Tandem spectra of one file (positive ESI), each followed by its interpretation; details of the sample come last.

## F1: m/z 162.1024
strong (>30%): 162.102 [C9H12N3+ precursor]
medium (5-30%): 122.071 [C6H8N3+] 122.083 [C7H10N2+•]
weak (<5%): 94.873 106.065 [C7H8N+] 110.071 [C5H8N3+] 111.968 119.060 [C7H7N2+] 121.076 [C7H9N2+] 132.081 140.082
Composition C9H12N3+; not identified further. Estimated probability 0.99. tR 11.7 min.

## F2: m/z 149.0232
strong (>30%): 121.029 [C7H5O2+] 149.024 [C8H5O3+ precursor]
weak (<5%): 65.039 [C5H5+] 121.101 123.964
Composition C8H5O3+; not identified further. Estimated probability 0.99. tR 7.9 min.

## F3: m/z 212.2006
strong (>30%): 83.086 [C6H11+] 97.101 [C7H13+] 170.190 [C11H24N+] 212.201 [C13H26NO+ precursor]
medium (5-30%): 55.055 [C4H7+] 57.070 [C4H9+] 60.045 [C2H6NO+] 69.070 [C5H9+] 111.080 [C7H11O+] 111.117 [C8H15+] 129.048 145.043 153.091 153.164 [C11H21+] 195.131 197.110
weak (<5%): 58.066 71.086 [C5H11+] 86.096 91.054 [C7H7+] 95.085 100.112 110.096 113.060 131.027 153.127 [C10H17O+] 171.194 179.100
Composition C13H26NO+; not identified further. Estimated probability 1.00. tR 11.8 min.

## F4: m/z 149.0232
strong (>30%): 149.023 [C8H5O3+ precursor]
medium (5-30%): 121.028 [C7H5O2+]
weak (<5%): 50.970 56.965 90.903 93.070
Composition C8H5O3+; not identified further. Estimated probability 0.96. tR 7.3 min.

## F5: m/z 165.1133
strong (>30%): 83.060 [C4H7N2+] 107.060 [C6H7N2+] 124.087 [C6H10N3+] 148.087 [C8H10N3+] 165.114 [C8H13N4+ precursor]
medium (5-30%): 59.061 [C2H7N2+] 115.964 123.091 [C7H11N2+] 125.071 125.082 [C5H9N4+] 142.967
weak (<5%): 66.034 [C4H4N+] 84.044 116.972 133.975 147.092 149.071 149.082 [C7H9N4+] 149.091
Composition C8H13N4+; not identified further. Estimated probability 1.00. tR 11.8 min.

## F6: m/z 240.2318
strong (>30%): 69.070 [C5H9+] 198.222 [C13H28N+] 240.232 [C15H30NO+ precursor]
medium (5-30%): 55.055 [C4H7+] 57.070 [C4H9+] 60.045 [C2H6NO+] 71.086 [C5H11+] 83.086 [C6H11+] 85.101 [C6H13+] 97.101 [C7H13+] 100.112 [C6H14N+] 111.117 [C8H15+] 125.132 [C9H17+] 181.195 [C13H25+]
weak (<5%): 72.081 84.057 111.080 112.120 121.102 142.122 153.964 186.061 195.963 199.226
Composition C15H30NO+; not identified further. Estimated probability 1.00. tR 11.8 min.

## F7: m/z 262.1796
strong (>30%): 262.180 [C16H24NO2+ precursor]
medium (5-30%): 57.070 [C4H9+] 58.066 [C3H8N+] 189.091 [C12H13O2+]
weak (<5%): 149.060 [C9H9O2+] 161.096 164.107 [C10H14NO+] 165.091 179.106 [C11H15O2+] 205.122 [C13H17O2+] 206.117 [C12H16NO2+] 217.158 220.169 [C14H22NO+] 245.153 [C16H21O2+]
Composition C16H24NO2+; not identified further. Estimated probability 1.00. tR 11.8 min.

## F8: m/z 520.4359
strong (>30%): 177.055 [C10H9O3+]
medium (5-30%): 57.070 [C4H9+] 61.926 78.961 149.060 [C9H9O2+] 212.242 249.204 416.900 478.156
weak (<5%): 119.923
Composition C32H58NO4+; not identified further. Likely class: Cinnamic acids and derivatives. Estimated probability 0.99. tR 10.0 min.
Candidates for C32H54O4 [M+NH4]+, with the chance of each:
- Docosyl trans-ferulate, CCCCCCCCCCCCCCCCCCCCCCOC(=O)C=Cc1ccc(O)c(OC)c1 (22%)
- other (78%)

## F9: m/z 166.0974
strong (>30%): 124.087 [C6H10N3+] 166.097 [C8H12N3O+ precursor]
medium (5-30%): 83.060 [C4H7N2+] 84.044 [C4H6NO+] 102.956 115.964 116.972 125.071 [C6H9N2O+] 125.082 125.972 133.975 149.071 [C8H9N2O+]
weak (<5%): 59.061 84.946 101.097 107.060 125.090 148.087 [C8H10N3+]
Likely formula C8H11N3O ([M+H]+, ion C8H12N3O+). Estimated probability 0.92. tR 11.7 min.

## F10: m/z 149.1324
strong (>30%): 93.070 [C7H9+] 107.085 [C8H11+] 149.132 [C11H17+ precursor]
medium (5-30%): 67.055 [C5H7+] 69.070 [C5H9+] 79.054 [C6H7+] 81.070 [C6H9+] 121.028 121.101 [C9H13+]
weak (<5%): 55.055 83.086 91.054 94.073 95.086 [C7H11+] 105.070 108.088 110.083 125.962
Composition C11H17+; not identified further. Estimated probability 1.00. tR 8.3 min.

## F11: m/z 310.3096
strong (>30%): 69.070 [C5H9+] 268.300 [C18H38N+] 310.310 [C20H40NO+ precursor]
medium (5-30%): 57.070 [C4H9+] 60.045 [C2H6NO+] 71.086 [C5H11+] 83.086 [C6H11+] 85.101 [C6H13+] 97.101 [C7H13+] 111.117 [C8H15+] 125.133 [C9H17+] 159.969
weak (<5%): 55.055 [C4H7+] 58.066 [C3H8N+] 80.948 84.106 90.001 112.966 133.930 161.970 227.067 260.874 298.229
Composition C20H40NO+; not identified further. Estimated probability 1.00. tR 11.9 min.
Candidates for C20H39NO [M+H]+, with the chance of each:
- N-[(Z)-octadec-9-enyl]acetamide, CCCCCCCCC=CCCCCCCCCNC(C)=O (30%)
- other (70%)

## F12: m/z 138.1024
strong (>30%): 138.102 [C7H12N3+ precursor]
medium (5-30%): 97.076 [C5H9N2+]
weak (<5%): 55.055 [C4H7+] 56.050 [C3H6N+] 57.045 [C2H5N2+] 69.045 [C3H5N2+] 70.066 [C4H8N+] 72.937 80.050 [C5H6N+] 81.070 [C6H9+] 83.060 [C4H7N2+] 90.948 94.065 [C6H8N+] 95.060 [C5H7N2+] 95.085 96.055 [C4H6N3+] 96.081 [C6H10N+] 98.060 98.071 [C4H8N3+] 98.096 [C6H12N+] 110.071 [C5H8N3+] 111.091 [C6H11N2+] 113.964 121.040 121.076 [C7H9N2+] 123.079 131.974 132.959
Composition C7H12N3+; not identified further. Estimated probability 1.00. tR 11.8 min.

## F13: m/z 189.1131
strong (>30%): 148.087 [C8H10N3+] 172.087 [C10H10N3+] 189.114 [C10H13N4+ precursor]
medium (5-30%): 107.060 [C6H7N2+] 149.071 173.081
weak (<5%): 66.034 69.045 [C3H5N2+] 70.989 73.029 108.056 121.076 123.964 124.968 131.060 138.993 147.092 [C9H11N2+] 148.976 149.082 [C7H9N4+] 149.107 160.839 162.102 165.986 171.206
Composition C10H13N4+; not identified further. Estimated probability 1.00. tR 11.8 min.

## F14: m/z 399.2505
strong (>30%): 57.070 [C4H9+ (*CCCC)] 83.086 [C6H11+] 101.096 [C6H13O+ (*CCOCCCC)] 199.073 [C6H16O5P+] 299.162 [C12H28O6P+ (*OP(=O)(OCCOCCCC)OCCOCCCC)]
medium (5-30%): 54.062 55.055 [C4H7+] 68.961 80.948 90.997 98.984 [H4O4P+] 107.929 143.010 [C2H8O5P+] 381.679
[M+H]+ of C18H39O7P: Tri(butoxyethyl)phosphate, CCCCOCCOP(=O)(OCCOCCCC)OCCOCCCC. Likely class: Organic phosphoric acids and derivatives. Estimated probability 0.96. tR 6.5 min.
Candidates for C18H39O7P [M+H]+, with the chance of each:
- Tri(butoxyethyl)phosphate, CCCCOCCOP(=O)(OCCOCCCC)OCCOCCCC (96%)
- other (4%)

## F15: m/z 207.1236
strong (>30%): 115.964 124.087 [C6H10N3+] 133.975 165.113 [C8H13N4+] 166.097 [C8H12N3O+] 207.124 [C10H15N4O+ precursor]
medium (5-30%): 58.066 [C3H8N+] 80.948 83.060 [C4H7N2+] 125.071 [C6H9N2O+] 148.087 [C8H10N3+] 149.060 149.071 [C8H9N2O+] 184.002 190.098 [C10H12N3O+]
weak (<5%): 84.044 107.060 116.972 117.850 123.044 156.990 165.076 165.090 165.991 167.081 189.091
Composition C10H15N4O+; not identified further. Estimated probability 0.95. tR 11.8 min.

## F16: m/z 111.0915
strong (>30%): 111.092 [C6H11N2+ precursor]
medium (5-30%): 70.065 [C4H8N+]
weak (<5%): 69.045 [C3H5N2+] 83.060 [C4H7N2+] 87.004 88.004 93.045 97.009
Composition C6H11N2+; not identified further. Estimated probability 1.00. tR 11.8 min.

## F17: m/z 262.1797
strong (>30%): 58.066 [C3H8N+] 262.180 [C16H24NO2+ precursor]
medium (5-30%): 84.960 206.812
Composition C16H24NO2+; not identified further. Estimated probability 0.93. tR 7.6 min.
Candidates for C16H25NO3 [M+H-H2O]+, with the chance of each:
- Axomadol, COc1cccc(C2(O)CC(O)CCC2CN(C)C)c1 (30%)
- other (70%)

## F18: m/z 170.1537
strong (>30%): 60.045 [C2H6NO+] 69.070 [C5H9+] 111.117 [C8H15+] 128.143 [C8H18N+] 170.154 [C10H20NO+ precursor]
medium (5-30%): 55.055 [C4H7+] 111.080 [C7H11O+] 111.092 146.961
weak (<5%): 58.065 59.061 70.065 [C4H8N+] 72.045 72.081 83.086 [C6H11+] 84.055 86.060 86.096 89.071 109.076 112.075 127.123 128.107 [C7H14NO+] 128.950 129.146
Composition C10H20NO+; not identified further. Estimated probability 1.00. tR 11.8 min.

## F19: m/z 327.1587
strong (>30%): 239.070 [C15H11O3+] 271.096 [C16H15O4+] 285.112 [C17H17O4+] 327.159 [C20H23O4+ precursor]
medium (5-30%): 69.070 [C5H9+] 203.034 [C11H7O4+] 217.050 [C12H9O4+] 253.086 [C16H13O3+] 259.096 [C15H15O4+] 297.112 [C18H17O4+]
weak (<5%): 95.016 183.080 185.059 211.076 [C14H11O2+] 215.033 225.091 240.073 241.049 241.085 243.064 255.066 272.099 286.115 296.141 298.114
Likely formula C20H22O4 ([M+H]+, ion C20H23O4+). Estimated probability 0.99. tR 6.9 min.
Candidates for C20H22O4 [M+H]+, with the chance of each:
- Dentatin, C=CC(C)(C)c1c2c(c(OC)c3ccc(=O)oc13)C=CC(C)(C)O2 (40%)
- C=CC(C)(C)c1c(OC)c2c(c3ccc(=O)oc13)OC(C)(C)C=C2 (24%)
- other (36%)

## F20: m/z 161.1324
strong (>30%): 119.086 [C9H11+] 133.101 [C10H13+] 161.133 [C12H17+ precursor]
medium (5-30%): 81.070 [C6H9+] 91.054 [C7H7+] 93.070 [C7H9+] 105.070 [C8H9+] 111.968 129.979
weak (<5%): 67.055 [C5H7+] 70.942 79.054 [C6H7+] 83.085 95.086 [C7H11+] 119.957 136.952
Composition C12H17+; not identified further. Estimated probability 0.99. tR 7.2 min.

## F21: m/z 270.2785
strong (>30%): 270.279 [C17H36NO+ precursor]
medium (5-30%): 57.070 [C4H9+] 71.086 [C5H11+] 126.043 158.154 [C9H20NO+]
weak (<5%): 60.045 [C2H6NO+]
Likely formula C17H35NO ([M+H]+, ion C17H36NO+). Estimated probability 0.97. tR 7.8 min.
Candidates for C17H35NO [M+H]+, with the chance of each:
- N,N-bis(2-ethylhexyl)formamide, CCCCC(CC)CN(C=O)CC(CC)CCCC (28%)
- N,N-dioctylformamide, CCCCCCCCN(C=O)CCCCCCCC (6%)
- N-octylnonanamide, CCCCCCCCNC(=O)CCCCCCCC (4%)
- other (62%)

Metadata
MS platform: Q Exactive
Method: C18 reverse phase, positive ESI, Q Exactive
Material: oleic acid
Run type: standard
Project: ONR Primary Bile acids
Keywords: GNPS, Metabolomics, Bile acids
